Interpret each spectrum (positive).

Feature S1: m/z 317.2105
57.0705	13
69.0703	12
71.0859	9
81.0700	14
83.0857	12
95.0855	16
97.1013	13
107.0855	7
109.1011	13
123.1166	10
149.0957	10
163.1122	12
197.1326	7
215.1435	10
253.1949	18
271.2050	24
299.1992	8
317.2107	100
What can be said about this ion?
Composition C20H29O3+; not identified further. (p = 1.00). RT 5.1 min.
Peak assignments: 317.2107 = C20H29O3+ (precursor); 299.1992 = C20H27O2+ (H2O lost); 271.2050 = C19H27O+ (CH2O2 lost); 253.1949 = C19H25+ (CH2O2 + H2O lost); 215.1435 = C15H19O+ (C5H10O2 lost); 197.1326 = C15H17+ (C5H12O3 lost); 163.1122 = C11H15O+ (C9H14O2 lost); 149.0957 = C10H13O+ (C10H16O2 lost); 123.1166 = C9H15+ (C11H14O3 lost); 109.1011 = C8H13+; 107.0855 = C8H11+; 97.1013 = C7H13+; 95.0855 = C7H11+; 83.0857 = C6H11+; 81.0700 = C6H9+; 71.0859 = C5H11+; 69.0703 = C5H9+; 57.0705 = C4H9+

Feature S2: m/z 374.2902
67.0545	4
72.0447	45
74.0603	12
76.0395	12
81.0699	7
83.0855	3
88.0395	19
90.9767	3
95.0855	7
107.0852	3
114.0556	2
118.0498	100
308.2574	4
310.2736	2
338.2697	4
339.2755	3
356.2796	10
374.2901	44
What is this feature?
Likely formula C20H39NO5 ([M+H]+, ion C20H40NO5+). (p = 0.89). RT 4.8 min.
Peak assignments: 374.2901 = C20H40NO5+ (precursor); 356.2796 = C20H38NO4+ (H2O lost); 308.2574 = C19H34NO2+ (CH6O3 lost); 118.0498 = C4H8NO3+; 95.0855 = C7H11+; 88.0395 = C3H6NO2+; 81.0699 = C6H9+; 76.0395 = C2H6NO2+; 74.0603 = C3H8NO+; 72.0447 = C3H6NO+

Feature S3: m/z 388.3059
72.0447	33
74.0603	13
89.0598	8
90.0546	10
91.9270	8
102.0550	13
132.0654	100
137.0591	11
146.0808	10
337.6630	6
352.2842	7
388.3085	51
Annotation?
Best ion formula, uncertain: C21H42NO5+. (p = 0.73). RT 4.9 min.
Peak assignments: 388.3085 = C21H42NO5+ (precursor); 352.2842 = C21H38NO3+ (2 H2O lost); 146.0808 = C6H12NO3+; 137.0591 = C8H9O2+; 132.0654 = C5H10NO3+; 102.0550 = C4H8NO2+; 90.0546 = C3H8NO2+; 74.0603 = C3H8NO+; 72.0447 = C3H6NO+

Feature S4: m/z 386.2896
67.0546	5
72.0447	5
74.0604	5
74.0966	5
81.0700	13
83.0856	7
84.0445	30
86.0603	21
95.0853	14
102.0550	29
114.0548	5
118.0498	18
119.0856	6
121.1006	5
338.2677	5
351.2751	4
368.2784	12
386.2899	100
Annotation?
Composition C21H40NO5+; not identified further. (p = 0.99). RT 5.1 min.
Peak assignments: 386.2899 = C21H40NO5+ (precursor); 368.2784 = C21H38NO4+ (H2O lost); 351.2751 = C21H37NO3+•; 338.2677 = C20H36NO3+ (CH4O2 lost); 121.1006 = C9H13+; 119.0856 = C9H11+; 118.0498 = C4H8NO3+; 114.0548 = C5H8NO2+; 102.0550 = C4H8NO2+; 95.0853 = C7H11+; 86.0603 = C4H8NO+; 84.0445 = C4H6NO+; 83.0856 = C6H11+; 81.0700 = C6H9+; 74.0966 = C4H12N+; 74.0604 = C3H8NO+; 72.0447 = C3H6NO+; 67.0546 = C5H7+

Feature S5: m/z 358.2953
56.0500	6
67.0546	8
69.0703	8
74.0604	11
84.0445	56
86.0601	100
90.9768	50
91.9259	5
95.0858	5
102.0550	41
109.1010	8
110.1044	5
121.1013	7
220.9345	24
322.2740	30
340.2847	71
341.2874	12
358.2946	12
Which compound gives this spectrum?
Composition C20H40NO4+; not identified further. (p = 1.00). RT 4.8 min.
Peak assignments: 358.2946 = C20H40NO4+ (precursor); 340.2847 = C20H38NO3+ (H2O lost); 322.2740 = C20H36NO2+ (2 H2O lost); 121.1013 = C9H13+; 109.1010 = C8H13+; 102.0550 = C4H8NO2+; 95.0858 = C7H11+; 86.0601 = C4H8NO+; 84.0445 = C4H6NO+; 74.0604 = C3H8NO+; 69.0703 = C5H9+; 67.0546 = C5H7+; 56.0500 = C3H6N+

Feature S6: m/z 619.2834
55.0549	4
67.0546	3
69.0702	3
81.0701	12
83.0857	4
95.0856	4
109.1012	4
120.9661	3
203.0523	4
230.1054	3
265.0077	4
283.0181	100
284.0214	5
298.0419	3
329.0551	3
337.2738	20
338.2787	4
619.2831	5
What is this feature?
[M+Na]+ of LPI 18:2, C27H49O12P. (p = 0.90). RT 5.0 min.
Peak assignments: 619.2831 = C27H49NaO12P+ (precursor); 337.2738 = C21H37O3+; 283.0181 = C6H13NaO9P+; 109.1012 = C8H13+; 95.0856 = C7H11+; 81.0701 = C6H9+

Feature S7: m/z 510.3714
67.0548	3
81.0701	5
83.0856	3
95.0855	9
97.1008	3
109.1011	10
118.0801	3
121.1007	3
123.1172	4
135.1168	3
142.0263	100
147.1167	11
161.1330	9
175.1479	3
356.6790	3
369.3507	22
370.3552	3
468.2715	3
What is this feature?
Level 3: C29H52NO4P | [M+H]+ | CC(C)CCCC(C)C1CCC2C3CC=C4CC(OP(=O)(O)OCCN)CCC4(C)C3CCC12C or isomer. RT 5.1 min.
Peak assignments: 369.3507 = C27H45+ (C2H8NO4P lost); 175.1479 = C13H19+; 161.1330 = C12H17+; 147.1167 = C11H15+; 142.0263 = C2H9NO4P+; 135.1168 = C10H15+; 123.1172 = C9H15+; 121.1007 = C9H13+; 109.1011 = C8H13+; 97.1008 = C7H13+; 95.0855 = C7H11+; 83.0856 = C6H11+; 81.0701 = C6H9+; 67.0548 = C5H7+

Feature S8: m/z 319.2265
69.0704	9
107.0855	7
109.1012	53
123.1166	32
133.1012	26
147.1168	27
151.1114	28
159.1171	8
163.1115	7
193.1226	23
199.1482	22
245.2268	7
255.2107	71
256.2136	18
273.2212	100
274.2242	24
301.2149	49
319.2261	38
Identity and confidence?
Level 3: related to the [M+H-H2O]+ ion of 7-hydroxy-1,4a-dimethyl-9-oxo-7-propan-2-yl-2,3,4,4b,5,6,10,10a-octahydrophenanthrene-1-carboxylic acid, CC(C)C1(O)C=C2C(=O)CC3C(C)(C(=O)O)CCCC3(C)C2CC1, with +H2 (+2.0157 Da). Ion formula C20H31O3+. The formula is firmer than the structure. RT 4.4 min.
Peak assignments: 319.2261 = C20H31O3+ (precursor); 301.2149 = C20H29O2+ (H2O lost); 273.2212 = C19H29O+ (CH2O2 lost); 255.2107 = C19H27+ (CH2O2 + H2O lost); 245.2268 = C18H29+ (C2H2O3 lost); 199.1482 = C15H19+ (C5H12O3 lost); 163.1115 = C11H15O+ (C9H16O2 lost); 159.1171 = C12H15+ (C8H16O3 lost); 151.1114 = C10H15O+ (C10H16O2 lost); 147.1168 = C11H15+ (C9H16O3 lost); 133.1012 = C10H13+ (C10H18O3 lost); 123.1166 = C9H15+ (C11H16O3 lost); 109.1012 = C8H13+; 107.0855 = C8H11+

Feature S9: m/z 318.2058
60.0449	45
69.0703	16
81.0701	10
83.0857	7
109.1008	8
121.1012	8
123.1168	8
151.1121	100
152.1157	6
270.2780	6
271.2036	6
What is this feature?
Best ion formula, uncertain: C19H28NO3+. (p = 0.74). RT 4.9 min.
Peak assignments: 151.1121 = C10H15O+ (C9H13NO2 lost); 123.1168 = C9H15+ (C10H13NO3 lost); 121.1012 = C9H13+ (C10H15NO3 lost); 109.1008 = C8H13+; 83.0857 = C6H11+; 81.0701 = C6H9+; 69.0703 = C5H9+; 60.0449 = C2H6NO+

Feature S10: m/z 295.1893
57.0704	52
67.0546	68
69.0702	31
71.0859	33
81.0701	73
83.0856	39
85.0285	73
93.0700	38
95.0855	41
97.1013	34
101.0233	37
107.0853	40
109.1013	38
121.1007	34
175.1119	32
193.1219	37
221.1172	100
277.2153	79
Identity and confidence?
Composition C17H27O4+; not identified further. (p = 1.00). RT 4.8 min.
Peak assignments: 221.1172 = C13H17O3+ (C4H10O lost); 193.1219 = C12H17O2+ (C5H10O2 lost); 175.1119 = C12H15O+ (C5H12O3 lost); 121.1007 = C9H13+ (C8H14O4 lost); 109.1013 = C8H13+ (C9H14O4 lost); 107.0853 = C8H11+ (C9H16O4 lost); 101.0233 = C4H5O3+ (C13H22O lost); 97.1013 = C7H13+ (C10H14O4 lost); 95.0855 = C7H11+; 93.0700 = C7H9+; 85.0285 = C4H5O2+; 83.0856 = C6H11+; 81.0701 = C6H9+; 71.0859 = C5H11+; 69.0702 = C5H9+; 67.0546 = C5H7+; 57.0704 = C4H9+

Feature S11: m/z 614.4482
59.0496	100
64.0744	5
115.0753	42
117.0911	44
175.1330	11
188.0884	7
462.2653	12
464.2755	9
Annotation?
Likely formula C30H60O11 ([M+NH4]+, ion C30H64NO11+). (p = 0.94). RT 4.8 min.
Peak assignments: 175.1330 = C9H19O3+; 117.0911 = C6H13O2+; 115.0753 = C6H11O2+; 59.0496 = C3H7O+
Possible structures for C30H60O11 [M+NH4]+ (probability): CC(O)COC(C)COC(C)COC(C)COC(C)COC(C)COC(C)COC(C)COC(C)COCC1CO1 (in silico): 0.16; CC(CO)OCC(C)OCC(C)OCC(C)OCC(C)OCC(C)OCC(C)OCC(C)OCC(C)OCC1CO1 (in silico): 0.06; other: 0.78

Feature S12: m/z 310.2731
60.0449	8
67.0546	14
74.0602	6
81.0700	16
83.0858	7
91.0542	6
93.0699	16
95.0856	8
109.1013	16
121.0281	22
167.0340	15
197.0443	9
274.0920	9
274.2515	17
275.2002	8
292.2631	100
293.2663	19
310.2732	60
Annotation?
Composition C19H36NO2+; not identified further. (p = 0.99). RT 4.7 min.
Peak assignments: 310.2732 = C19H36NO2+ (precursor); 292.2631 = C19H34NO+ (H2O lost); 274.2515 = C19H32N+ (2 H2O lost); 109.1013 = C8H13+; 95.0856 = C7H11+; 93.0699 = C7H9+; 91.0542 = C7H7+; 83.0858 = C6H11+; 81.0700 = C6H9+; 74.0602 = C3H8NO+; 67.0546 = C5H7+; 60.0449 = C2H6NO+

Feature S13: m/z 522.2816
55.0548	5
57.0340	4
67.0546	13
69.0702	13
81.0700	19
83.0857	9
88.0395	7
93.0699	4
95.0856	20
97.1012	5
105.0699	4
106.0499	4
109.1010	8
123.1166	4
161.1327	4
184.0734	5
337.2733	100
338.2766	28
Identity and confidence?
Composition C24H45NO9P+; not identified further. (p = 0.99). RT 5.0 min.
Peak assignments: 337.2733 = C21H37O3+ (C3H8NO6P lost); 184.0734 = C5H15NO4P+; 161.1327 = C12H17+; 123.1166 = C9H15+; 109.1010 = C8H13+; 105.0699 = C8H9+; 97.1012 = C7H13+; 95.0856 = C7H11+; 88.0395 = C3H6NO2+; 83.0857 = C6H11+; 81.0700 = C6H9+; 69.0702 = C5H9+; 67.0546 = C5H7+; 57.0340 = C3H5O+; 55.0548 = C4H7+

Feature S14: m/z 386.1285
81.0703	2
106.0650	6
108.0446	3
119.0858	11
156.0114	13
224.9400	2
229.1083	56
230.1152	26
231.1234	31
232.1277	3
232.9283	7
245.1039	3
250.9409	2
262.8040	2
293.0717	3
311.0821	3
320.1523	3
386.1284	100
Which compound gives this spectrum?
Likely formula C18H19N5O3S ([M+H]+, ion C18H20N5O3S+). (p = 0.99). RT 4.5 min.
Peak assignments: 386.1284 = C18H20N5O3S+ (precursor); 320.1523 = C18H18N5O+ (H2O2S lost); 293.0717 = C12H13N4O3S+ (C6H7N lost); 245.1039 = C12H13N4O2+ (C6H7NOS lost); 231.1234 = C12H15N4O+ (C6H5NO2S lost); 230.1152 = C12H14N4O+•; 229.1083 = C12H13N4O+ (C6H7NO2S lost); 156.0114 = C6H6NO2S+; 119.0858 = C9H11+; 108.0446 = C6H6NO+; 106.0650 = C7H8N+
Possible structures for C18H19N5O3S [M+H]+ (probability): Nc1ccc(S(=O)(=O)Nc2nc3ccccc3nc2N2CCOCC2)cc1: 0.11; other: 0.89

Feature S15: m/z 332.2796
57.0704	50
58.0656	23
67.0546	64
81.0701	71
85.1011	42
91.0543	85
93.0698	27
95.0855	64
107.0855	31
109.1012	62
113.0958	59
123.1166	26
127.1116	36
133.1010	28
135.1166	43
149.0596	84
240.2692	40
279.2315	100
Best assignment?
Composition C18H38NO4+; not identified further. (p = 0.99). RT 5.0 min.
Peak assignments: 279.2315 = C18H31O2+ (2 H2O + NH3 lost); 240.2692 = C16H34N+ (C2H4O4 lost); 135.1166 = C10H15+ (C8H23NO4 lost); 133.1010 = C10H13+ (C8H25NO4 lost); 127.1116 = C8H15O+; 123.1166 = C9H15+; 113.0958 = C7H13O+; 109.1012 = C8H13+; 107.0855 = C8H11+; 95.0855 = C7H11+; 93.0698 = C7H9+; 91.0543 = C7H7+; 85.1011 = C6H13+; 81.0701 = C6H9+; 67.0546 = C5H7+; 57.0704 = C4H9+

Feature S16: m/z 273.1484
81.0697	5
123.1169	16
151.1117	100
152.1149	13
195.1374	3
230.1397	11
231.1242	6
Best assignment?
Likely formula C17H20O3 ([M+H]+, ion C17H21O3+). (p = 0.92). RT 4.9 min.
Peak assignments: 151.1117 = C10H15O+ (C7H6O2 lost); 123.1169 = C9H15+ (C8H6O3 lost); 81.0697 = C6H9+ (C11H12O3 lost)
Possible structures for C17H20O3 [M+H]+ (probability): (4,7,7-trimethyl-5-oxo-2-bicyclo[2.2.1]heptanyl) benzoate, CC12CC(OC(=O)c3ccccc3)C(CC1=O)C2(C)C: 0.07; CC12CCC(C(OC(=O)c3ccccc3)C1=O)C2(C)C (in silico): 0.06; CC12CCC(CC1=O)C2(C)COC(=O)c1ccccc1: 0.05; CC1(C)C2CCC1(COC(=O)c1ccccc1)C(=O)C2: 0.05; other: 0.77

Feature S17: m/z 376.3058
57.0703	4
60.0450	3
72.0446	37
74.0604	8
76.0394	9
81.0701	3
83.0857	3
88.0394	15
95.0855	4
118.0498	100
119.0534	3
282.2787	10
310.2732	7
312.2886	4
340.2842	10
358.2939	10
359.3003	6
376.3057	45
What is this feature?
Likely formula C20H41NO5 ([M+H]+, ion C20H42NO5+). Class: Carboxylic acids and derivatives. (p = 0.99). RT 5.0 min.
Peak assignments: 376.3057 = C20H42NO5+ (precursor); 358.2939 = C20H40NO4+ (H2O lost); 340.2842 = C20H38NO3+ (2 H2O lost); 310.2732 = C19H36NO2+ (CH6O3 lost); 282.2787 = C18H36NO+ (C2H6O4 lost); 118.0498 = C4H8NO3+; 88.0394 = C3H6NO2+; 76.0394 = C2H6NO2+; 74.0604 = C3H8NO+; 72.0446 = C3H6NO+; 57.0703 = C4H9+
Possible structures for C20H41NO5 [M+H]+ (probability): CCCCCCCCCCCCCCC(O)C(O)C(CO)NCC(=O)O (in silico): 0.19; other: 0.81

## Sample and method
Organism or sample type: Mus musculus
Acquired on: Q Exactive
Study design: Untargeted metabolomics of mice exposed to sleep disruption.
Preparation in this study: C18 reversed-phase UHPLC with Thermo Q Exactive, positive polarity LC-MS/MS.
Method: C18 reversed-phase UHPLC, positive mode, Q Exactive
Strain: C57BL/6N
Treatment: sleep disruption (group not specified)
Title: ONR MouseStudy
Tags: Sleep disruption
